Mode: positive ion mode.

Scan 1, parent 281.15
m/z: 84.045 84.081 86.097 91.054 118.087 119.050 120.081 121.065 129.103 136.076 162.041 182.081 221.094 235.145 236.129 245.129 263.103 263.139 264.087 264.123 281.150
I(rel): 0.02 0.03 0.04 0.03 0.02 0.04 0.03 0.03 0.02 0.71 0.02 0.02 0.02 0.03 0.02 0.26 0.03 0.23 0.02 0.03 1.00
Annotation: Level 3: C14H20N2O4 | [M+H]+ | Tyrosyl-Valine or isomer | CC(C)C(NC(=O)C(N)Cc1ccc(O)cc1)C(=O)O. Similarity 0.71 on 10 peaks. Observed at 2.0 min.
Annotated peaks: 281.150: C14H21N2O4+ (precursor) | 264.123: C14H18NO4+ | 263.139: C14H19N2O3+ | 236.129: C13H18NO3+ | 235.145: C13H19N2O2+ | 136.076: C8H10NO+ | 129.103: C6H13N2O+ | 121.065: C8H9O+ | 120.081: C8H10N+ | 119.050: C8H7O+ | 118.087: C5H12NO2+ | 91.054: C7H7+ | 86.097: C5H12N+ | 84.081: C5H10N+ | 84.045: C4H6NO+

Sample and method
Source given for the study: Pseudonitzschia
MS platform: Q-Exactive
Sample metadata: extract: unfiltered; material: coastal seawater dissolved organic matter; setting: coastal seawater site
Project: Pseudonitzschia Metabolomes
Repository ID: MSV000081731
